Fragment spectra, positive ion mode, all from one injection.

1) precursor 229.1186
50-100% | 183.1136 [C9H15N2O2+ loss of CH2O2], 118.0867 [C5H12NO2+], 116.0709 [C5H10NO2+], 86.0966 [C5H12N+], 84.0446 [C4H6NO+], 72.0812 [C4H10N+], 70.0656 [C4H8N+]
15-50% | 211.1082 [C10H15N2O3+ loss of H2O], 183.1495, 169.0974, 115.0868
0-15% | 211.1442, 155.1181 [C8H15N2O+ loss of C2H2O3], 154.0864, 138.0917 [C8H12NO+ loss of C2H5NO3], 126.0915, 114.0915, 112.0760, 100.0756 [C5H10NO+], 98.0602, 86.0602, 84.0810
ID: Tentative: Pyroglutamylvaline (C10H16N2O4, [M+H]+), C1(=O)CCC(C(=O)NC(C(=O)O)C(C)C)N1, or a close isomer. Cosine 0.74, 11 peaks. It comes off at 1.0 min.

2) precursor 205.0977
50-100% | 188.0710 [C11H10NO2+ loss of NH3], 146.0605 [C9H8NO+ loss of C2H5NO]
15-50% | 169.0861, 109.0652
0-15% | 205.0950, 189.0746, 187.0868, 170.0892, 160.0756 [C10H10NO+ loss of CH3NO], 159.0921 [C10H11N2+ loss of CH2O2], 144.0817 [C10H10N+ loss of CH3NO2], 141.0913, 132.0813 [C9H10N+ loss of C2H3NO2], 123.0808, 121.0654, 120.0809, 118.0654 [C8H8N+ loss of C3H5NO2], 107.1326, 88.1181, 84.0559, 70.0657
ID: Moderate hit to Tryptophan, OC(=O)C(N)Cc1c[nH]c2ccccc12; C11H12N2O2 as [M+H]+. The formula is firmer than the structure. Alternative with the same formula: O=C(O)CNCc1c[nH]c2ccccc12. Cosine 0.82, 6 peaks. It comes off at 0.9 min.

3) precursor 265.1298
50-100% | 115.0870 [C5H11N2O+], 70.0655 [C4H8N+]
15-50% | 151.0507 [C7H7N2O2+], 94.0290 [C5H4NO+]
0-15% | 248.1409, 220.1083, 193.0991, 172.1086 [C7H14N3O2+ loss of C5H3NO], 169.0867, 165.1022, 163.1233, 155.0817 [C7H11N2O2+], 137.1079, 127.0875 [C6H11N2O+], 123.0554 [C6H7N2O+], 120.0815 [C8H10N+], 116.0905, 110.0716, 109.0764, 84.0811, 80.0497 [C5H6N+], 72.0812 [C4H10N+]
ID: Ion C12H17N4O3+, likely [M+H]+ of C12H16N4O3; structure open. It comes off at 1.0 min.

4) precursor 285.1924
50-100% | 183.1498 [C10H19N2O+], 70.0656 [C4H8N+]
15-50% | 129.1027, 86.0966 [C5H12N+], 72.0812
0-15% | 240.1346, 227.1391, 211.1448 [C11H19N2O2+ loss of C2H6N2O], 195.1131, 188.1397 [C8H18N3O2+ loss of C5H7NO], 184.1532, 173.0928, 166.0868, 155.0818, 143.1181 [C7H15N2O+], 140.0711, 127.0870, 116.0713, 115.0870, 112.0758, 86.0601, 84.0811
ID: Tentative: Melanostatin (C13H24N4O3, [M+H]+), CC(C)CC(NC(=O)C1CCCN1)C(=O)NCC(N)=O, or a close isomer. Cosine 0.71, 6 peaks. It comes off at 0.9 min.

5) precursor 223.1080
50-100% | 166.0866 [C9H12NO2+ (piece *NC(Cc1ccccc1)C(=O)O)], 120.0812 [C8H10N+ phenylalanine immonium]
15-50% | 177.1027 [C10H13N2O+ loss of CH2O2]
0-15% | 223.1070 [precursor], 205.1339, 191.1192, 167.0901, 165.1034, 149.0600 [C9H9O2+ (piece *C(Cc1ccccc1)C(=O)O)], 131.0493 [C9H7O+ loss of C2H8N2O2], 121.0846, 84.0810, 74.0967, 70.0654
ID: Putatively Glycyl-L-phenylalanine (C11H14N2O3, [M+H]+): NCC(=O)NC(Cc1ccccc1)C(=O)O. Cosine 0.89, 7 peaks. It comes off at 0.9 min.

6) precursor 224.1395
50-100% | 70.0656 [C4H8N+]
15-50% | 181.0979 [C9H13N2O2+ loss of C2H5N]
0-15% | 209.1291, 209.0929, 207.1136 [C11H15N2O2+ loss of NH3], 181.1341 [C10H17N2O+ loss of HNCO], 165.1026 [C9H13N2O+ loss of C2H5NO], 155.0824 [C7H11N2O2+ loss of C4H7N], 140.0715 [C7H10NO2+ loss of C4H8N2], 138.0556 [C7H8NO2+ loss of C4H10N2], 129.1028 [C6H13N2O+ loss of C5H5NO], 127.0868 [C6H11N2O+ loss of C5H7NO], 124.0763 [C7H10NO+], 113.0712 [C5H9N2O+], 112.0759 [C6H10NO+], 110.0603 [C6H8NO+], 100.0758 [C5H10NO+], 98.0605 [C5H8NO+], 86.0603 [C4H8NO+], 84.0810 [C5H10N+], 84.0446 [C4H6NO+], 72.0812 [C4H10N+]
ID: Ion formula C11H18N3O2+; adduct and structure open. It comes off at 0.8 min.

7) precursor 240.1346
50-100% | 129.1026 [C6H13N2O+], 127.0871 [C6H11N2O+], 70.0655 [C4H8N+]
15-50% | 195.1125 [C10H15N2O2+ loss of CH3NO], 115.0869 [C5H11N2O+], 84.0812 [C5H10N+]
0-15% | 223.1448, 222.1245 [C11H16N3O2+ loss of H2O], 208.1083 [C10H14N3O2+ loss of CH4O], 169.1336 [C9H17N2O+ loss of C2HNO2], 163.0757 [C10H11O2+ loss of CH7N3O], 143.1186 [C7H15N2O+ loss of C4H3NO2], 126.0554 [C6H8NO2+], 112.0759 [C6H10NO+], 105.0335 [C7H5O+], 101.0602 [C5H9O2+], 98.0966 [C6H12N+], 98.0601 [C5H8NO+], 86.0966 [C5H12N+], 86.0603 [C4H8NO+], 84.0446 [C4H6NO+], 72.0812 [C4H10N+]
ID: Ion C11H18N3O3+, likely [M+H]+ of C11H17N3O3; structure open. It comes off at 0.8 min.
Possible structures for C11H17N3O3 [M+H]+ (probability): O=C1CCC(C(=O)NCC(=O)N2CCCC2)N1 (0.20) | other (0.80)

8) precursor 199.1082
50-100% | 169.1338, 140.0711 [C7H10NO2+ loss of C2H5NO], 101.0712 [C4H9N2O+ loss of C5H6O2], 86.0967 [C5H12N+], 84.0811 [C5H10N+], 72.0812 [C4H10N+], 70.0656 [C4H8N+]
15-50% | 199.1080 [precursor], 181.1344, 181.0983 [C9H13N2O2+ loss of H2O], 167.0822 [C8H11N2O2+ loss of CH4O], 155.0820 [C7H11N2O2+ loss of C2H4O], 154.0871 [C8H12NO2+ loss of CH3NO], 153.1025 [C8H13N2O+ loss of CH2O2], 148.9780, 130.9669, 128.9513, 127.0868 [C6H11N2O+ loss of C3H4O2], 126.0555 [C6H8NO2+ loss of C3H7NO], 115.0870 [C5H11N2O+ loss of C4H4O2], 112.0759 [C6H10NO+ loss of C3H5NO2], 100.0760 [C5H10NO+ loss of C4H5NO2]
ID: Ion C9H15N2O3+, likely [M+H]+ of C9H14N2O3; structure open. It comes off at 0.8 min.

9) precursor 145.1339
50-100% | 88.1123 [C5H14N+ loss of C2H3NO]
15-50% | 145.1340 [precursor]
0-15% | 127.0390, 113.0598, 113.0233, 100.1123, 85.0652, 71.0859 [C5H11+ loss of C2H6N2O]
ID: Ion C7H17N2O+, likely [M+H]+ of C7H16N2O; structure open. It comes off at 0.9 min.

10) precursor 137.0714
50-100% | 137.0715 [precursor]
15-50% | 109.0763 [C6H9N2+ loss of CO]
0-15% | 110.0796, 110.0604 [C6H8NO+ loss of HCN], 106.0732, 96.0809, 95.0606 [C5H7N2+ loss of C2H2O], 94.0653 [C6H8N+ loss of HNCO], 92.0497, 82.0654 [C5H8N+ loss of C2HNO], 80.0498 [C5H6N+ loss of C2H3NO], 70.0657, 68.0500 [C4H6N+ loss of C3H3NO], 67.0546
ID: Ion formula C7H9N2O+; adduct and structure open. It comes off at 0.9 min.

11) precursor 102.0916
50-100% | 102.0916 [precursor]
15-50% | 60.0450 [C2H6NO+ loss of C3H6], 57.0705 [C4H9+ loss of CH3NO]
0-15% | 85.8834, 85.0650 [C5H9O+ loss of NH3], 84.9598, 84.0445, 74.0968 [C4H12N+ loss of CO], 74.0604 [C3H8NO+ loss of C2H4], 72.0813 [C4H10N+ loss of CH2O], 58.0657 [C3H8N+ loss of C2H4O], 55.9609
ID: Ion formula C5H12NO+; adduct and structure open. It comes off at 0.8 min.

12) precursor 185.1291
50-100% | 168.1027 [C9H14NO2+ loss of NH3], 115.0869 [C5H11N2O+ loss of C4H6O], 98.0603 [C5H8NO+ loss of C4H9NO]
15-50% | 185.1288 [precursor], 168.1386, 167.1183 [C9H15N2O+ loss of H2O], 140.1077 [C8H14NO+ loss of CH3NO], 140.0712 [C7H10NO2+ loss of C2H7N], 126.0917 [C7H12NO+ loss of C2H5NO], 125.1078 [C7H13N2+ loss of C2H4O2], 112.0759 [C6H10NO+ loss of C3H7NO], 96.0810 [C6H10N+ loss of C3H7NO2], 70.0655 [C4H8N+]
0-15% | 168.0655, 167.0813, 154.0867 [C8H12NO2+ loss of CH5N], 143.1185 [C7H15N2O+ loss of C2H2O], 126.0554 [C6H8NO2+ loss of C3H9N], 109.0649 [C7H9O+ loss of C2H8N2O], 100.0763 [C5H10NO+ loss of C4H7NO], 84.9602, 84.0810 [C5H10N+]
ID: Ion formula C9H17N2O2+; adduct and structure open. It comes off at 0.8 min.

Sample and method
Sample origin: Homo sapiens
Mass spectrometer: Q Exactive
Treatment: peroxymonosulfate bleaching
Material: tooth crown (enamel and dentin)
Method: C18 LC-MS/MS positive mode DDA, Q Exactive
Title: phase 3 300 human teeth samples
